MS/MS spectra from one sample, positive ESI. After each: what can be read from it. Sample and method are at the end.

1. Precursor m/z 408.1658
    162.0914; 42 [C10H12NO+]
    167.0705; 102 [C9H11O3+]
    180.1023; 173 [C10H14NO2+]
    206.0817; 75 [C11H12NO3+]
    264.1236; 54 [C14H18NO4+ loss of C6H8O4]
    266.1029; 46 [C13H16NO5+ loss of C7H10O3]
    271.0970; 62 [C16H15O4+ loss of C4H11NO4]
    281.0810; 108 [C17H13O4+ loss of C3H13NO4]
    282.1338; 233 [C14H20NO5+ loss of C6H6O3]
    283.1374; 62
    313.1073; 524 [C18H17O5+ loss of C2H9NO3]
    314.1110; 95
    355.1180; 999 [C20H19O6+ loss of 2 H2O + NH3]
    356.1215; 214
    373.1285; 156 [C20H21O7+ loss of H2O + NH3]
    374.1317; 45
Call: Ion formula C20H26NO8+; adduct and structure open. Estimated probability 0.99. RT = 3.3 min

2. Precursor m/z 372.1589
    148.0509; 295 [C7H6N3O+]
    148.0874; 51 [C8H10N3+]
    176.0822; 999 [C9H10N3O+ loss of C10H13ClN2]
    177.0855; 77
    372.1590; 561 [C19H23ClN5O+ (precursor)]
Call: C19H22ClN5O, seen as [M+H]+; assigned to Trazodone, O=c1n(CCCN2CCN(c3cccc(Cl)c3)CC2)nc2ccccn12. Class: Diazinanes. Estimated probability 1.00. RT = 3.2 min.
Ranked candidates for C19H22ClN5O [M+H]+: Trazodone, O=c1n(CCCN2CCN(c3cccc(Cl)c3)CC2)nc2ccccn12, p=100%; not listed, p=0%

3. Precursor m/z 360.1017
    135.0681; 50
    149.0711; 999 [C8H9N2O+]
    150.0551; 76 [C8H8NO2+]
    150.0744; 83
    161.0710; 40 [C9H9N2O+ loss of C8H9NO3S]
    163.0628; 36
    180.0354; 86
    180.0657; 68 [C9H10NO3+ loss of C8H8N2OS]
    181.0737; 74
    198.0765; 32
    212.0378; 445 [C9H10NO3S+ loss of C8H8N2O]
    213.0414; 43
    326.1136; 32 [C17H16N3O4+ loss of H2S]
    327.1214; 207 [C17H17N3O4+•]
    328.1248; 40
    360.1014; 690 [C17H18N3O4S+ (precursor)]
Call: C17H17N3O4S, seen as [M+H]+. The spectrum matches Omeprazole sulfide 5-carboxylic acid, COc1ccc2[nH]c(SCc3ncc(C(=O)O)c(OC)c3C)nc2c1 (MSI level 2). RT = 2.6 min

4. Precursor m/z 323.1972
    95.0856; 34
    108.0810; 600 [C7H10N+]
    109.0844; 45
    124.0761; 42 [C7H10NO+ loss of C10H17NO3]
    138.0918; 92 [C8H12NO+ loss of C9H15NO3]
    150.0916; 55 [C9H12NO+ loss of C8H15NO3]
    156.1021; 75 [C8H14NO2+ loss of C9H13NO2]
    166.0865; 180 [C9H12NO2+ loss of C8H15NO2]
    168.1022; 999 [C9H14NO2+ loss of C8H13NO2]
    169.1055; 104
    180.1022; 514 [C10H14NO2+ loss of C7H13NO2]
    181.1056; 50
    245.1651; 84 [C15H21N2O+ loss of C2H6O3]
    305.1863; 165 [C17H25N2O3+ loss of H2O]
Call: Tentative composition C17H27N2O4+. Estimated probability 0.64. RT = 3.1 min

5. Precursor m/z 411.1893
    69.0703; 35
    70.0655; 51 [C4H8N+]
    81.0337; 57 [C5H5O+]
    81.0701; 50 [C6H9+]
    85.0650; 50 [C5H9O+]
    86.0967; 42 [C5H12N+]
    89.0597; 46
    93.0701; 30
    95.0492; 55 [C6H7O+]
    95.0856; 47 [C7H11+]
    97.0649; 33
    99.0442; 48 [C5H7O2+]
    105.0700; 39
    107.0857; 43 [C8H11+]
    109.0651; 37
    112.0370; 37
    115.0545; 77 [C9H7+]
    116.0710; 99 [C5H10NO2+]
    121.0651; 36
    123.0806; 37
    125.0601; 37
    125.0964; 61 [C8H13O+]
    126.0917; 50 [C7H12NO+]
    127.0756; 31
    131.0859; 39
    135.0807; 39
    178.0842; 999 [C8H13NNaO2+]
    179.0876; 81
    201.1126; 112 [C10H17O4+]
    206.1178; 57 [C12H16NO2+]
    228.0996; 243 [C12H15NNaO2+ loss of C9H13NO3]
    249.1212; 131 [C11H18N2NaO3+ loss of C10H10O2]
    274.1051; 399 [C13H17NNaO4+ loss of C8H11NO]
    275.1084; 55
    287.1401; 32
    411.1887; 654 [C21H28N2NaO5+ (precursor)]
Call: Likely formula C21H28N2O5 ([M+Na]+, ion C21H28N2NaO5+). Estimated probability 0.93. RT = 3.3 min.
Ranked candidates for C21H28N2O5 [M+Na]+: CC(NC(CCc1ccccc1)C(=O)O)C(=O)N1C(C(=O)O)CC2CCCC21, p=44%; zabiciprilat, CC(NC(CCc1ccccc1)C(=O)O)C(=O)N1C2CCC(CC2)C1C(=O)O, p=18%; not listed, p=38%

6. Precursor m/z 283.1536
    71.0495; 290 [C4H7O+]
    83.0493; 89 [C5H7O+]
    89.0599; 89 [C4H9O2+ loss of C11H14O3]
    93.0700; 99 [C7H9+ loss of C8H14O5]
    95.0856; 103 [C7H11+ loss of C8H12O5]
    97.0649; 310 [C6H9O+ loss of C9H14O4]
    99.0442; 999 [C5H7O2+ loss of C10H16O3]
    101.0599; 86 [C5H9O2+ loss of C10H14O3]
    105.0336; 157 [C7H5O+ loss of C8H18O4]
    107.0856; 72 [C8H11+ loss of C7H12O5]
    109.0651; 122 [C7H9O+ loss of C8H14O4]
    111.0444; 78 [C6H7O2+ loss of C9H16O3]
    111.0807; 105 [C7H11O+ loss of C8H12O4]
    119.0858; 70 [C9H11+ loss of C6H12O5]
    123.0807; 106 [C8H11O+ loss of C7H12O4]
    125.0600; 176 [C7H9O2+ loss of C8H14O3]
    133.0862; 85 [C6H13O3+ loss of C9H10O2]
    133.1017; 71 [C10H13+ loss of C5H10O5]
    135.0807; 79 [C9H11O+ loss of C6H12O4]
    137.0966; 121 [C9H13O+ loss of C6H10O4]
    139.0757; 391 [C8H11O2+ loss of C7H12O3]
    147.0809; 78 [C10H11O+ loss of C5H12O4]
    149.0600; 79 [C9H9O2+ loss of C6H14O3]
    155.1069; 98 [C9H15O2+ loss of C6H8O3]
    165.0913; 165 [C10H13O2+ loss of C5H10O3]
    182.1181; 112
    183.1022; 116 [C10H15O3+ loss of C5H8O2]
    191.0706; 84
    207.1020; 200 [C12H15O3+ loss of C3H8O2]
    209.0815; 93 [C11H13O4+ loss of C4H10O]
    231.1021; 77 [C14H15O3+ loss of CH8O2]
    238.1445; 75
    249.1128; 147 [C14H17O4+ loss of CH6O]
    265.1434; 103 [C15H21O4+ loss of H2O]
    267.1228; 120 [C14H19O5+ loss of CH4]
    283.1527; 495 [C15H23O5+ (precursor)]
Call: Tentative composition C15H23O5+. Possibly formed in the source. Estimated probability 0.74. RT = 3.0 min

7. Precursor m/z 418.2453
    70.0655; 41 [C4H8N+]
    72.0811; 29 [C4H10N+]
    86.0965; 15
    95.0856; 18 [C7H11+]
    98.0602; 27 [C5H8NO+]
    98.0965; 67 [C6H12N+]
    122.0715; 61 [C6H8N3+]
    138.0665; 439 [C6H8N3O+]
    139.0699; 25
    139.0757; 80 [C8H11O2+]
    148.0871; 26 [C8H10N3+]
    149.0823; 15
    150.1028; 43 [C8H12N3+]
    152.1072; 27 [C9H14NO+]
    164.0821; 30 [C8H10N3O+]
    164.1436; 27 [C11H18N+]
    166.0977; 86 [C8H12N3O+]
    168.1021; 16
    181.1086; 32 [C8H13N4O+]
    192.1387; 46 [C12H18NO+]
    194.1544; 87 [C12H20NO+]
    195.1577; 14
    217.1448; 34
    219.1604; 35
    235.1557; 16
    238.1439; 89 [C13H20NO3+ loss of C8H12N4O]
    281.1860; 39 [C15H25N2O3+ loss of C6H7N3O]
    287.1866; 16
    356.2447; 337 [C20H30N5O+ loss of CH2O3]
    357.2480; 73
    418.2451; 999 [C21H32N5O4+ (precursor)]
Call: Likely formula C21H31N5O4 ([M+H]+, ion C21H32N5O4+). Class: Diazinanes. Estimated probability 0.92. RT = 2.6 min.
Ranked candidates for C21H31N5O4 [M+H]+: O=C1CC2(CCCC2)C(O)C(=O)N1CCCCN1CCN(c2ncc(O)cn2)CC1, p=39%; O=C1CC2(CCCC2)C(C(=O)NCCCCN2CCN(c3ncc(O)cn3)CC2)O1 (in silico), p=7%; not listed, p=54%

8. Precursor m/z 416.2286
    70.0655; 168
    72.0811; 228
    81.0338; 85 [C5H5O+]
    81.0702; 94 [C6H9+]
    84.0810; 162
    86.0965; 275
    89.0598; 281 [C4H9O2+]
    99.0443; 330 [C5H7O2+]
    109.1015; 101 [C8H13+]
    116.0709; 172
    119.0858; 229 [C9H11+]
    133.0865; 141 [C6H13O3+]
    137.0966; 98 [C9H13O+]
    225.1638; 92 [C17H21+ loss of C3H13NO8]
    227.1800; 113 [C17H23+ loss of C3H11NO8]
    228.1831; 78
    243.1743; 114 [C17H23O+ loss of C3H11NO7]
    245.1392; 190 [C12H21O5+ loss of C8H13NO3]
    245.1901; 134 [C17H25O+ loss of C3H9NO7]
    271.1693; 369 [C18H23O2+ loss of C2H11NO6]
    272.1726; 111
    289.1802; 345 [C18H25O3+ loss of C2H9NO5]
    290.1395; 81
    290.1837; 87
    299.1652; 235 [C19H23O3+ loss of CH11NO5]
    300.1689; 119
    317.1752; 987 [C19H25O4+ loss of CH9NO4]
    318.1785; 254
    327.1594; 87 [C20H23O4+ loss of H11NO4]
    335.1856; 102 [C19H27O5+ loss of CH7NO3]
    345.1700; 651 [C20H25O5+ loss of H9NO3]
    346.1737; 145
    363.1806; 608 [C20H27O6+ loss of 2 H2O + NH3]
    364.1836; 136
    381.1914; 999 [C20H29O7+ loss of H2O + NH3]
    382.1946; 303
Call: Ion formula C20H34NO8+; adduct and structure open. Estimated probability 0.99. RT = 2.6 min

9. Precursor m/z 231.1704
    72.0811; 366 [C4H10N+ loss of C7H13NO3]
    79.0545; 48 [C6H7+ loss of C5H16N2O3]
    81.0701; 33
    86.0966; 373 [C5H12N+ loss of C6H11NO3]
    93.0700; 75 [C7H9+ loss of C4H14N2O3]
    99.0442; 52 [C5H7O2+ loss of C6H16N2O]
    107.0857; 44 [C8H11+ loss of C3H12N2O3]
    116.0709; 36
    125.0602; 41 [C7H9O2+ loss of C4H14N2O]
    133.1015; 118 [C10H13+ loss of CH10N2O3]
    135.1172; 999 [C10H15+ loss of CH8N2O3]
    136.1206; 117
    139.0758; 35
    149.1328; 65
    151.1118; 30
    157.0889; 37
    158.0968; 40
    177.1279; 69
    179.1071; 34
    195.1387; 61
Call: Likely formula C11H22N2O3 ([M+H]+, ion C11H23N2O3+). Estimated probability 0.95. RT = 2.6 min

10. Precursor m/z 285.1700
    69.0701; 250 [C5H9+]
    70.0655; 168
    73.0652; 149 [C4H9O+]
    81.0702; 212 [C6H9+]
    83.0493; 155 [C5H7O+]
    85.0651; 190 [C5H9O+]
    86.0967; 178
    93.0701; 199 [C7H9+ loss of C8H16O5]
    95.0857; 291 [C7H11+ loss of C8H14O5]
    97.0650; 378 [C6H9O+ loss of C9H16O4]
    99.0442; 380 [C5H7O2+ loss of C10H18O3]
    105.0701; 148 [C8H9+ loss of C7H16O5]
    107.0857; 223 [C8H11+ loss of C7H14O5]
    109.0650; 464 [C7H9O+ loss of C8H16O4]
    115.0756; 778 [C6H11O2+ loss of C9H14O3]
    119.0858; 574 [C9H11+ loss of C6H14O5]
    121.1014; 270 [C9H13+ loss of C6H12O5]
    123.0807; 373 [C8H11O+ loss of C7H14O4]
    125.0601; 152 [C7H9O2+ loss of C8H16O3]
    126.0554; 167
    141.0914; 461 [C8H13O2+ loss of C7H12O3]
    151.0760; 204 [C9H11O2+ loss of C6H14O3]
    159.1170; 796 [C12H15+ loss of C3H10O5]
    163.1118; 180 [C11H15O+ loss of C4H10O4]
    169.0862; 236 [C9H13O3+ loss of C6H12O2]
    173.0964; 175 [C12H13O+ loss of C3H12O4]
    175.0757; 201
    191.1075; 181 [C12H15O2+ loss of C3H10O3]
    203.1434; 774 [C14H19O+ loss of CH6O4]
    209.1181; 186 [C12H17O3+ loss of C3H8O2]
    221.1536; 241 [C14H21O2+ loss of CH2O2 + H2O]
    231.1384; 148 [C15H19O2+ loss of 3 H2O]
    233.0811; 152
    233.1172; 535 [C14H17O3+ loss of CH8O2]
    249.1486; 173 [C15H21O3+ loss of 2 H2O]
    251.1281; 999 [C14H19O4+ loss of CH6O]
Call: Formula only (level 4): ion C15H25O5+; adduct uncertain. RT = 2.9 min

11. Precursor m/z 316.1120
    84.0810; 82
    98.0966; 204
    126.0917; 38
    136.0761; 228 [C8H10NO+ loss of C8H8N2OS]
    137.0839; 254 [C8H11NO+•]
    149.0712; 859 [C8H9N2O+ loss of C8H9NOS]
    150.0745; 73
    154.0865; 335
    155.0898; 32
    157.1337; 41
    168.0480; 986 [C8H10NOS+ loss of C8H8N2O]
    169.0516; 77
    201.1239; 200
    202.1275; 40
    282.1242; 33 [C16H16N3O2+ loss of H2S]
    283.1318; 233 [C16H17N3O2+•]
    284.1352; 51
    316.1118; 999 [C16H18N3O2S+ (precursor)]
Call: [M+H]+ of C16H17N3O2S. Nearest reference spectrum Omeprazole 4-desmethylthioether, COc1ccc2[nH]c(SCc3[nH]cc(C)c(=O)c3C)nc2c1; the fit is partial, so an isomer is as likely. RT = 2.7 min

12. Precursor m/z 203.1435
    69.0702; 39
    97.0649; 30
    109.0650; 45 [C7H9O+ loss of C7H10]
    119.0858; 819 [C9H11+ loss of C5H8O]
    120.0891; 89
    123.0806; 46 [C8H11O+ loss of C6H8]
    131.0859; 47 [C10H11+ loss of C4H8O]
    144.0937; 40
    149.0964; 55 [C10H13O+ loss of C4H6]
    159.1170; 999 [C12H15+ loss of C2H4O]
    160.1203; 126
    167.1069; 60
    169.0863; 44
    187.0969; 33
    203.1434; 168 [C14H19O+ (precursor)]
Call: Ion formula C14H19O+; adduct and structure open. Estimated probability 0.98. RT = 2.8 min

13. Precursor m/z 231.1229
    67.0546; 138 [C5H7+ loss of C6H12O5]
    69.0702; 161 [C5H9+ loss of C6H10O5]
    70.0656; 142
    71.0494; 190 [C4H7O+ loss of C7H12O4]
    79.0545; 213 [C6H7+ loss of C5H12O5]
    81.0701; 219 [C6H9+ loss of C5H10O5]
    86.0966; 241
    93.0700; 270 [C7H9+ loss of C4H10O5]
    95.0493; 172 [C6H7O+ loss of C5H12O4]
    95.0856; 162 [C7H11+ loss of C4H8O5]
    97.0649; 268 [C6H9O+ loss of C5H10O4]
    99.0443; 492 [C5H7O2+ loss of C6H12O3]
    107.0858; 798 [C8H11+ loss of C3H8O5]
    109.0650; 159 [C7H9O+ loss of C4H10O4]
    111.0807; 189 [C7H11O+ loss of C4H8O4]
    117.0701; 152 [C9H9+ loss of C2H10O5]
    121.1015; 519 [C9H13+ loss of C2H6O5]
    123.0808; 201 [C8H11O+ loss of C3H8O4]
    125.0965; 468 [C8H13O+ loss of C3H6O4]
    127.0756; 145 [C7H11O2+ loss of C4H8O3]
    131.0858; 268 [C10H11+ loss of CH8O5]
    133.1013; 145 [C10H13+ loss of CH6O5]
    135.0807; 224 [C9H11O+ loss of C2H8O4]
    149.0964; 885 [C10H13O+ loss of CH6O4]
    153.0912; 162 [C9H13O2+ loss of C2H6O3]
    158.0966; 151
    167.1070; 360 [C10H15O2+ loss of CH2O2 + H2O]
    171.1017; 381 [C9H15O3+ loss of C2H4O2]
    177.0914; 369 [C11H13O2+ loss of 3 H2O]
    179.1071; 146
    194.1180; 239
    195.1020; 467 [C11H15O3+ loss of 2 H2O]
    197.1177; 242
    212.1281; 167
    213.1127; 619 [C11H17O4+ loss of H2O]
    231.1230; 999 [C11H19O5+ (precursor)]
Call: Best formula C11H18O5 as [M+H]+; not identified further. RT = 2.8 min

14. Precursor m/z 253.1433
    81.0701; 369 [C6H9+ loss of C8H12O4]
    87.0443; 464 [C4H7O2+ loss of C10H14O2]
    93.0701; 303 [C7H9+ loss of C7H12O4]
    95.0856; 233 [C7H11+ loss of C7H10O4]
    97.0650; 267 [C6H9O+ loss of C8H12O3]
    105.0701; 248 [C8H9+ loss of C6H12O4]
    107.0856; 211 [C8H11+ loss of C6H10O4]
    109.0651; 354 [C7H9O+ loss of C7H12O3]
    109.1014; 256 [C8H13+ loss of C6H8O4]
    111.0440; 165 [C6H7O2+ loss of C8H14O2]
    111.0806; 208 [C7H11O+ loss of C7H10O3]
    119.0857; 212 [C9H11+ loss of C5H10O4]
    123.0806; 354 [C8H11O+ loss of C6H10O3]
    125.0600; 353 [C7H9O2+ loss of C7H12O2]
    125.0965; 266 [C8H13O+ loss of C6H8O3]
    131.0860; 178 [C10H11+ loss of C4H10O4]
    133.1015; 168 [C10H13+ loss of C4H8O4]
    135.0807; 237 [C9H11O+ loss of C5H10O3]
    137.0602; 193 [C8H9O2+ loss of C6H12O2]
    137.0966; 192 [C9H13O+ loss of C5H8O3]
    147.1171; 205 [C11H15+ loss of C3H6O4]
    149.0965; 195 [C10H13O+ loss of C4H8O3]
    153.0912; 345 [C9H13O2+ loss of C5H8O2]
    171.1015; 209 [C9H15O3+ loss of C5H6O]
    175.1121; 341 [C12H15O+ loss of C2H6O3]
    177.0915; 202 [C11H13O2+ loss of C3H8O2]
    189.1278; 335 [C13H17O+ loss of CH2O2 + H2O]
    193.0866; 243 [C11H13O3+ loss of C3H8O]
    193.1226; 202 [C12H17O2+ loss of C2H4O2]
    208.1338; 341
    217.1225; 313 [C14H17O2+ loss of 2 H2O]
    229.0926; 163
    231.0906; 217
    235.1332; 514 [C14H19O3+ loss of H2O]
    249.0916; 302
    253.1435; 999 [C14H21O4+ (precursor)]
Call: Ion formula C14H21O4+; adduct and structure open. Estimated probability 1.00. RT = 3.1 min

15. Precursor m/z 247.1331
    55.0548; 124 [C4H7+ loss of C11H12O3]
    69.0702; 102 [C5H9+ loss of C10H10O3]
    81.0701; 101 [C6H9+ loss of C9H10O3]
    83.0857; 999 [C6H11+ loss of C9H8O3]
    93.0701; 119 [C7H9+ loss of C8H10O3]
    95.0493; 124 [C6H7O+ loss of C9H12O2]
    95.0856; 119 [C7H11+ loss of C8H8O3]
    99.0441; 305 [C5H7O2+ loss of C10H12O]
    107.0857; 123 [C8H11+ loss of C7H8O3]
    109.0651; 117 [C7H9O+ loss of C8H10O2]
    111.0806; 264 [C7H11O+ loss of C8H8O2]
    119.0859; 101 [C9H11+ loss of C6H8O3]
    123.0806; 96 [C8H11O+ loss of C7H8O2]
    129.0551; 163 [C6H9O3+ loss of C9H10]
    131.0860; 136 [C10H11+ loss of C5H8O3]
    133.1015; 335 [C10H13+ loss of C5H6O3]
    135.0808; 120 [C9H11O+ loss of C6H8O2]
    141.0916; 100 [C8H13O2+ loss of C7H6O]
    147.1172; 104 [C11H15+ loss of C4H4O3]
    149.0965; 125 [C10H13O+ loss of C5H6O2]
    151.1118; 176 [C10H15O+ loss of C5H4O2]
    153.0912; 585 [C9H13O2+ loss of C6H6O]
    154.0948; 121
    157.0860; 197 [C8H13O3+ loss of C7H6]
    167.1071; 109 [C10H15O2+ loss of C5H4O]
    175.0971; 288
    175.1116; 155 [C12H15O+ loss of C3H4O2]
    177.0913; 113 [C11H13O2+ loss of C4H6O]
    193.1230; 346 [C12H17O2+ loss of C3H2O]
    195.1021; 169 [C11H15O3+ loss of C4H4]
    206.1292; 118
    211.1333; 760
    212.1369; 178
    213.1125; 545
    231.1233; 226
    232.1082; 186
Call: Ion formula C15H19O3+; adduct and structure open. Estimated probability 0.99. RT = 2.5 min

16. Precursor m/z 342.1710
    58.0656; 234 [C3H8N+]
    70.0655; 104 [C4H8N+]
    71.0495; 39
    72.0811; 35
    81.0338; 67 [C5H5O+]
    84.0810; 999 [C5H10N+]
    85.0285; 35
    86.0966; 169 [C5H12N+]
    89.0599; 32
    95.0493; 36
    96.0445; 42 [C5H6NO+]
    99.0441; 35
    105.0337; 54 [C7H5O+]
    109.0651; 40 [C7H9O+]
    114.0552; 54 [C5H8NO2+]
    116.0709; 114 [C5H10NO2+]
    121.0652; 34
    123.0806; 38
    130.0867; 464 [C6H12NO2+]
    138.0554; 34
    163.0754; 110 [C10H11O2+ loss of C10H13NO2]
    180.0659; 67 [C9H10NO3+ loss of C11H14O]
    184.0974; 155 [C9H14NO3+ loss of C11H10O]
    184.1337; 35
    198.0766; 56 [C9H12NO4+ loss of C11H12]
    199.1811; 63
    200.1288; 49 [C10H18NO3+ loss of C10H6O]
    211.0718; 45
    213.1390; 310
    214.1424; 48
    227.1762; 33
    265.0858; 84 [C17H13O3+ loss of C3H11NO]
    279.1352; 37
    297.1120; 162 [C18H17O4+ loss of C2H7N]
    298.1159; 44
    342.1703; 418 [C20H24NO4+ (precursor)]
Call: Ion formula C20H24NO4+; adduct and structure open. Estimated probability 1.00. RT = 2.5 min.
Ranked candidates: Magnoflorine, COc1cc2c3c(c1[O-])-c1c(ccc(OC)c1O)CC3[N+](C)(C)CC2 as [M]+, p=25%; COc1cc2c(cc1O)CC1c3c(cc(O)c(OC)c3-2)CC[N+]1(C)C as [M]+, p=10%; Laurifoline, COc1cc2c(cc1O)CC1c3c(cc(OC)c(O)c3-2)CC[N+]1(C)C as [M]+, p=6%; COc1ccc2c(c1O)-c1c(O)c(OC)cc3c1C(C2)C[N+](C)(C)C3 as [M]+, p=4%; not listed, p=55%

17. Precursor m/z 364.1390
    59.0496; 99 [C3H7O+]
    71.0495; 66 [C4H7O+]
    73.0288; 141 [C3H5O2+]
    81.0701; 85 [C6H9+]
    84.0809; 80
    87.0442; 220 [C4H7O2+]
    89.0598; 442 [C4H9O2+]
    93.0700; 72 [C7H9+]
    95.0493; 69 [C6H7O+]
    102.0677; 58
    103.0391; 256 [C4H7O3+]
    107.0493; 404 [C7H7O+]
    107.0858; 79 [C8H11+]
    121.0649; 83 [C8H9O+]
    123.0443; 125 [C7H7O2+]
    125.0962; 103 [C8H13O+]
    133.0864; 210 [C6H13O3+]
    167.0706; 102 [C9H11O3+ loss of C9H11NO4]
    168.1022; 61 [C9H14NO2+ loss of C9H8O5]
    177.1126; 83 [C8H17O4+ loss of C10H5NO3]
    180.1022; 71 [C10H14NO2+ loss of C8H8O5]
    183.0657; 161 [C9H11O4+ loss of C9H11NO3]
    189.0548; 67 [C11H9O3+ loss of C7H13NO4]
    205.0500; 149 [C11H9O4+ loss of C7H13NO3]
    223.0754; 68 [C15H11O2+ loss of C3H11NO5]
    241.0862; 472 [C15H13O3+ loss of C3H9NO4]
    242.0895; 82
    245.1857; 72
    275.2009; 86
    283.0968; 750 [C17H15O4+ loss of CH7NO3]
    284.1008; 127
    293.2111; 78
    301.1074; 999 [C17H17O5+ loss of CH5NO2]
    302.1111; 201
    311.0920; 172 [C18H15O5+ loss of 2 H2O + NH3]
    312.0951; 69
Call: Likely formula C18H18O7 ([M+NH4]+, ion C18H22NO7+). Estimated probability 0.98. RT = 2.9 min

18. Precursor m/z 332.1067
    70.0654; 57 [C4H8N+]
    84.0810; 74 [C5H10N+]
    86.0966; 198 [C5H12N+]
    95.0493; 83 [C6H7O+]
    99.0442; 90 [C5H7O2+]
    107.0857; 53 [C8H11+]
    109.0651; 68 [C7H9O+]
    111.0443; 62 [C6H7O2+]
    116.0709; 109 [C5H10NO2+]
    120.0812; 79 [C8H10N+]
    121.1015; 54 [C9H13+]
    123.0808; 55 [C8H11O+]
    124.0762; 86 [C7H10NO+]
    125.0601; 62 [C7H9O2+]
    149.0600; 510 [C9H9O2+ loss of C7H9N3OS]
    149.0712; 194 [C8H9N2O+ loss of C8H9NO2S]
    149.0964; 51 [C10H13O+ loss of C6H5N3O2S]
    152.1073; 86 [C9H14NO+ loss of C7H4N2O2S]
    153.0914; 53 [C9H13O2+ loss of C7H5N3OS]
    166.0323; 249 [C8H8NOS+ loss of C8H10N2O2]
    169.0860; 59 [C9H13O3+ loss of C7H5N3S]
    173.1288; 447
    183.1019; 59 [C10H15O3+ loss of C6H3N3S]
    184.0433; 55 [C8H10NO2S+ loss of C8H8N2O]
    201.1240; 65
    209.1175; 72
    261.1483; 50
    279.1592; 50
    280.1085; 517 [C16H14N3O2+ loss of H4OS]
    281.1160; 412 [C16H15N3O2+•]
    282.1187; 59
    288.1235; 61
    314.0959; 999 [C16H16N3O2S+ loss of H2O]
    314.1383; 62
    315.0997; 193
    332.1078; 284 [C16H18N3O3S+ (precursor)]
Call: Likely formula C16H17N3O3S ([M+H]+, ion C16H18N3O3S+). Estimated probability 0.93. RT = 2.6 min.
Ranked candidates for C16H17N3O3S [M+H]+: COc1ccc2nc(SCc3[nH]cc(C)c(=O)c3CO)[nH]c2c1 (in silico), p=15%; COc1ccc2nc(S(=O)Cc3[nH]cc(C)c(=O)c3C)[nH]c2c1, p=11%; not listed, p=74%

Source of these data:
Sample origin: Homo sapiens
Mass spectrometer: Q Exactive
Study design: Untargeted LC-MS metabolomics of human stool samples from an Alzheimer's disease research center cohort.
Material: stool
Data set: U19 Stanford ADRC Samples
